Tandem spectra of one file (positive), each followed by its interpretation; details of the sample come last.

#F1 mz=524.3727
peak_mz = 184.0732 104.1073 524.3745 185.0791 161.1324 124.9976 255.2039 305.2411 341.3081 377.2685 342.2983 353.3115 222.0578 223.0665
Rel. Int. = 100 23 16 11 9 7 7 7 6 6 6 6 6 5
label = - [C5H14NO+] [C26H55NO7P+ precursor] - [C12H17+] - - - - [C23H37O4+ (C3H18NO3P lost)] [C20H40NO3+ (C6H15O4P lost)] - - -
Call: Fragments are those of a lysophosphatidylcholine. Mass fits LPC 18:0, C26H54NO7P, as [M+H]+. tR 10.2 min.

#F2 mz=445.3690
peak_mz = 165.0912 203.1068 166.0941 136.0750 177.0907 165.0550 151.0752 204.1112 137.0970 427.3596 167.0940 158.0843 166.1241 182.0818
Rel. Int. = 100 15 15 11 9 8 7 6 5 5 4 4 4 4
label = [C10H13O2+] [C13H15O2+] - - [C11H13O2+] [C9H9O3+] [C9H11O2+] - [C9H13O+] [C29H47O2+ (H2O lost)] - - - -
Call: Ion formula C29H49O3+; adduct and structure open. Likely class: Prenol lipids. tR 11.2 min.
Structure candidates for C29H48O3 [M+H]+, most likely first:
Cc1c(C)c2c(c(C)c1O)CC(=O)C(C)(CCCC(C)CCCC(C)CCCC(C)C)O2 (21%)
Cc1c(C)c2c(c(C)c1O)CCC(C=O)(CCCC(C)CCCC(C)CCCC(C)C)O2 (in silico) (3%)
something else (76%)

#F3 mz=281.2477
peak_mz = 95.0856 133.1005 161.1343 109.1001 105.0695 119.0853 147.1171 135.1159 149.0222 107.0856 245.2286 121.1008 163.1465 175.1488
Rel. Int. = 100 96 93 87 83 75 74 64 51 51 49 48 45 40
label = [C7H11+ (C11H22O2 lost)] [C10H13+ (C8H20O2 lost)] - [C8H13+ (C10H20O2 lost)] [C8H9+ (C10H24O2 lost)] [C9H11+ (C9H22O2 lost)] [C11H15+ (C7H18O2 lost)] [C10H15+ (C8H18O2 lost)] - [C8H11+ (C10H22O2 lost)] [C18H29+ (2 H2O lost)] [C9H13+ (C9H20O2 lost)] [C12H19+ (C6H14O2 lost)] -
Call: Ion formula C18H33O2+; adduct and structure open. tR 11.8 min.

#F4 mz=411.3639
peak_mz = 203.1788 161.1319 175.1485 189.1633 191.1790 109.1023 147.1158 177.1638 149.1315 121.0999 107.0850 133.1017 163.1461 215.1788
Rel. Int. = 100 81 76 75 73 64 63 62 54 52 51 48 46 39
label = [C15H23+] [C12H17+] [C13H19+] [C14H21+] [C14H23+] [C8H13+] [C11H15+] [C13H21+] [C11H17+] [C9H13+] [C8H11+] [C10H13+] [C12H19+] [C16H23+ (C13H24O lost)]
Call: Likely formula C29H46O ([M+H]+, ion C29H47O+). tR 11.8 min.
Structure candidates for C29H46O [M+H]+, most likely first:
CC1(C)CCC2CCC3(C)C(=CCC4C5(C)CCC(=O)C(C)(C)C5CCC43C)C2C1 (29%)
CC1CCC2(C)CCC3(C)C(=CCC4C5(C)CCC(=O)C(C)C5CCC43C)C2C1C (3%)
something else (68%)

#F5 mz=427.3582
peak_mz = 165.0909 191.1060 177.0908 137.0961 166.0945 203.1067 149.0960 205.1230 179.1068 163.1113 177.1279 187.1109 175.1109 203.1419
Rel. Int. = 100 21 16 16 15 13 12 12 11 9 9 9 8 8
label = [C10H13O2+] [C12H15O2+] [C11H13O2+] [C9H13O+] - [C13H15O2+] [C10H13O+] [C13H17O2+] [C11H15O2+] [C11H15O+] [C12H17O+] [C13H15O+] [C12H15O+] [C14H19O+]
Call: Ion formula C29H47O2+; adduct and structure open. Likely class: Prenol lipids. tR 12.1 min.
Structure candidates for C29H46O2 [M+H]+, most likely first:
CC(C)=CCCC(C)=CCCC(C)CCCC1(C)CCc2c(C)c(O)c(C)c(C)c2O1 (48%)
something else (52%)

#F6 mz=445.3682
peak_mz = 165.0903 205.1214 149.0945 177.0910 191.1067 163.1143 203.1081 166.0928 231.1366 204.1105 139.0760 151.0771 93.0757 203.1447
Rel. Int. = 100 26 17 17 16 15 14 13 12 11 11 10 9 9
label = [C10H13O2+] [C13H17O2+] [C10H13O+] [C11H13O2+] [C12H15O2+] - [C13H15O2+] - [C15H19O2+] - [C8H11O2+] - - [C14H19O+]
Call: Ion formula C29H49O3+; adduct and structure open. tR 12.1 min.

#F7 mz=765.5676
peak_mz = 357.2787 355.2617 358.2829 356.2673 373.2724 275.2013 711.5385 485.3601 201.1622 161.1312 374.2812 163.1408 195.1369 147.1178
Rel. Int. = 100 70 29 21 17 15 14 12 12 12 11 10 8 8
label = [C24H37O2+] [C24H35O2+] - - [C24H37O3+] [C18H27O2+] [C48H71O4+ (3 H2O lost)] [C31H49O4+] [C15H21+] [C12H17+] - - [C12H19O2+] [C11H15+]
Call: Ion formula C48H77O7+; adduct and structure open. Likely class: Steroids and steroid derivatives. tR 12.1 min.
Structure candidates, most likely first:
CC(CCC(=O)O)C1CCC2C3C(O)CC4CC(OC(=O)CCC(C)C5CCC6C7C(O)CC8CC(O)CCC8(C)C7CC(O)C56C)CCC4(C)C3CCC12C as [M+H-H2O]+ (14%)
CC(CCC(=O)OC1CCC2(C)C(C1)CC(O)C1C2CCC2(C)C(C(C)CCC(=O)O)CCC12)C1CCC2C3C(O)CC4CC(=O)CCC4(C)C3CCC12C as [M+H]+ (in silico) (8%)
CC(CCC(=O)OC1CCC2(C)C(C1)CC(O)C1C2CC(O)C2(C)C(C(C)CCC(=O)O)CCC12)C1CCC2C3C(O)CC4CC(O)CCC4(C)C3CCC12C as [M+H-H2O]+ (6%)
something else (72%)

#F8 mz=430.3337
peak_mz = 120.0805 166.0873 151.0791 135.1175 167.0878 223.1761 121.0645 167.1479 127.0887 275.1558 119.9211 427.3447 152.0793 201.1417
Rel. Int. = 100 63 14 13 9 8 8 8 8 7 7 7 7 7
label = [C8H10N+] [C9H12NO2+] - [C10H15+] - - [C8H9O+] - - - - - - -
Call: Ion formula C27H44NO3+; adduct and structure open. tR 12.4 min.

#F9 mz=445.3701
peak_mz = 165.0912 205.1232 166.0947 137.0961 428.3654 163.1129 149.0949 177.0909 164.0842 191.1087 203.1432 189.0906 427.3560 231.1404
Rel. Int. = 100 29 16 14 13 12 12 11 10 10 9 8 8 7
label = [C10H13O2+] [C13H17O2+] - [C9H13O+] - [C11H15O+] [C10H13O+] [C11H13O2+] - - [C14H19O+] [C12H13O2+] [C29H47O2+ (H2O lost)] -
Call: Ion formula C29H49O3+; adduct and structure open. Likely class: Prenol lipids. tR 13.1 min.
Structure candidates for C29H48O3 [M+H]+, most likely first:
Cc1c(C)c2c(c(C)c1O)CC(=O)C(C)(CCCC(C)CCCC(C)CCCC(C)C)O2 (7%)
Cc1c(C)c2c(c(C)c1O)CCC(C)(CCCC(C)CCCC(C)CCCC(C)C=O)O2 (in silico) (5%)
something else (88%)

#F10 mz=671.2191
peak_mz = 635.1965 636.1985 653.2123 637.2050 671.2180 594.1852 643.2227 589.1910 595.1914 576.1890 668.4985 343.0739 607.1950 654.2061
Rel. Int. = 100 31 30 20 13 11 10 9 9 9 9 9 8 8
label = [C29H30F3N4O9+ (2 H2O lost)] - [C29H32F3N4O10+ (H2O lost)] - [C29H34F3N4O11+ precursor] - [C28H34F3N4O10+ (CO lost)] - - - - - - -
Call: Formula C29H33F3N4O11 ([M+H]+), rings plus double bonds: 14. No structure assigned. tR 13.3 min.

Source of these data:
The study covers: Homo sapiens, Rattus norvegicus
Instrument: maXis
Preparation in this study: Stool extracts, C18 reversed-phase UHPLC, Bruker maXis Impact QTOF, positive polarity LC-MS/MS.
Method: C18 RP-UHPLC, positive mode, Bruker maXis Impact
Material: stool
Data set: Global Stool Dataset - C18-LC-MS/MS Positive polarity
